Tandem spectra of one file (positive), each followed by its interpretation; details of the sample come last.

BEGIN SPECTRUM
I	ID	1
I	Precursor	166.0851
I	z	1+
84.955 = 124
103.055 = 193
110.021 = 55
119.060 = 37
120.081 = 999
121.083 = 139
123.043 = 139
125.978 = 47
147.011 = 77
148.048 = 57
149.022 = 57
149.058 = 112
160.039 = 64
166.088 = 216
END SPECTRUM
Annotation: Likely formula C9H11NO2 ([M+H]+, ion C9H12NO2+). Estimated probability 0.92. Elutes at 34 s.
Fragment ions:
  103.055 C8H7+ (CH5NO2 lost)
  120.081 C8H10N+ (CH2O2 lost)
  123.043 C7H7O2+ (C2H5N lost)
  166.088 precursor
Structure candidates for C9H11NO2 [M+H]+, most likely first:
  Phenylalanine, NC(Cc1ccccc1)C(=O)O (0.13)
  other (0.87)

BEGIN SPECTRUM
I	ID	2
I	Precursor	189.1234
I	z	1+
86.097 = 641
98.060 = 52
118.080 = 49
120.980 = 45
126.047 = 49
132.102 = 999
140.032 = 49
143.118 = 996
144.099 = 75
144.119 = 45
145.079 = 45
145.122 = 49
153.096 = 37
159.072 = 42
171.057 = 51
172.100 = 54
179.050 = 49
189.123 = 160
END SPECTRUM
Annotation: Likely formula C8H16N2O3 ([M+H]+, ion C8H17N2O3+). Estimated probability 0.96. Elutes at 36 s.
Fragment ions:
  86.097 C5H12N+
  98.060 C5H8NO+ (C3H9NO2 lost)
  132.102 C6H14NO2+ (C2H3NO lost)
  143.118 C7H15N2O+ (CH2O2 lost)
  189.123 precursor
Structure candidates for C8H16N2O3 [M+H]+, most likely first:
  Gly-Ile, CCC(C)C(NC(=O)CN)C(=O)O (0.17)
  other (0.83)

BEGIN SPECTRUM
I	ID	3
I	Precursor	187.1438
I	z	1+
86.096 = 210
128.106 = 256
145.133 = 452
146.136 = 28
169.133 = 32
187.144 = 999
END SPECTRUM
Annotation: Composition C9H19N2O2+; not identified further. Estimated probability 1.00. Elutes at 45 s.
Fragment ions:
  86.096 C5H12N+
  128.106 C7H14NO+ (C2H5NO lost)
  145.133 C7H17N2O+ (C2H2O lost)
  169.133 C9H17N2O+ (H2O lost)
  187.144 precursor

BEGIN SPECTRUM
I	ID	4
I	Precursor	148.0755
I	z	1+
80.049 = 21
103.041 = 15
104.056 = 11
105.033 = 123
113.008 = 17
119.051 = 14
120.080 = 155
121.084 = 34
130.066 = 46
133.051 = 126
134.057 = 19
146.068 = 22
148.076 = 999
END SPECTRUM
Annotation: Composition C9H10NO+; not identified further. Likely class: Indoles and derivatives. Estimated probability 0.92. Elutes at 59 s.
Fragment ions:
  80.049 C5H6N+ (C4H4O lost)
  105.033 C7H5O+ (C2H5N lost)
  120.080 C8H10N+ (CO lost)
  133.051 C8H7NO+•
  148.076 precursor

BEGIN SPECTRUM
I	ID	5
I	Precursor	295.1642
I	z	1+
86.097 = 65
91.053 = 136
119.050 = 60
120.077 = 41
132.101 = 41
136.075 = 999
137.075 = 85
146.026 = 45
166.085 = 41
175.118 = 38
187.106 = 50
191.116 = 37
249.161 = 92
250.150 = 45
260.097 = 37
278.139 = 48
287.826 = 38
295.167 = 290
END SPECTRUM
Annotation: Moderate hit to H-Tyr-Leu-OH, CC(C)CC(NC(=O)C(N)Cc1ccc(O)cc1)C(=O)O; C15H22N2O4 as [M+H]+. The formula is firmer than the structure. Alternative with the same formula: H-Tyr-Ile-OH (CCC(C)C(NC(=O)C(N)Cc1ccc(O)cc1)C(=O)O). Elutes at 82 s.
Fragment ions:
  91.053 C7H7+
  119.050 C8H7O+
  132.101 C6H14NO2+
  136.075 C8H10NO+
  166.085 C9H12NO2+
  249.161 C14H21N2O2+ (CH2O2 lost)
  278.139 C15H20NO4+ (NH3 lost)
  295.167 precursor

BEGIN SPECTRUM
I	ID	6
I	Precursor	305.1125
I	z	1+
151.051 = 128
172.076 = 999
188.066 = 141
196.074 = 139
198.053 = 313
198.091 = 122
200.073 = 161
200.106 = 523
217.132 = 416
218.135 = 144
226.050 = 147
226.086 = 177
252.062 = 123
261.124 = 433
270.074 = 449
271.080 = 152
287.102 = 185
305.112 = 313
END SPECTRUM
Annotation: Composition C15H17N2O5+; not identified further. Estimated probability 0.93. Elutes at 93 s.
Fragment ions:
  172.076 C11H10NO+
  196.074 C13H10NO+
  198.053 C12H8NO2+
  198.091 C13H12NO+
  200.106 C13H14NO+
  217.132 C13H17N2O+ (C2O4 lost)
  226.050 C13H8NO3+ (C2H9NO2 lost)
  226.086 C14H12NO2+ (CH5NO3 lost)
  261.124 C14H17N2O3+ (CO2 lost)
  270.074 C15H12NO4+ (H2O + NH3 lost)
  287.102 C15H15N2O4+ (H2O lost)
  305.112 precursor

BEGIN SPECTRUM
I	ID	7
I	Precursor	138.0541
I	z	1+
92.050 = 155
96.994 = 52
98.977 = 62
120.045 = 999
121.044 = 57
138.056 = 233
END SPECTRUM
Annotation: Composition C7H8NO2+; not identified further. Estimated probability 1.00. Elutes at 106 s.
Fragment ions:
  92.050 C6H6N+ (CH2O2 lost)
  120.045 C7H6NO+ (H2O lost)
  138.056 precursor

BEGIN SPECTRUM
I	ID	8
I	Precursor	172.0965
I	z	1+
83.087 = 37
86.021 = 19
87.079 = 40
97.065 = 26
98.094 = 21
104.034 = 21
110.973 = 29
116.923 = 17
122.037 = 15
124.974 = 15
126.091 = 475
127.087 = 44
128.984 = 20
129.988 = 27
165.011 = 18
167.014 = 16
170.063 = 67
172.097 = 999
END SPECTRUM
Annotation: Likely formula C8H13NO3 ([M+H]+, ion C8H14NO3+). Estimated probability 0.99. Elutes at 116 s.
Fragment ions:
  97.065 C6H9O+ (C2H5NO2 lost)
  104.034 C3H6NO3+ (C5H8 lost)
  126.091 C7H12NO+ (CH2O2 lost)
  172.097 precursor
Structure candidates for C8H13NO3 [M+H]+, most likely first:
  Levetiracetam acid, CCC(C(=O)O)N1CCCC1=O (0.43)
  other (0.57)

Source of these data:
Source: Homo sapiens
Acquired on: maXis
Clinical group: healthy
Method: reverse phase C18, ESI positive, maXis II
Extract: methanol-water (1:1)
Material: feces
Title: twin study
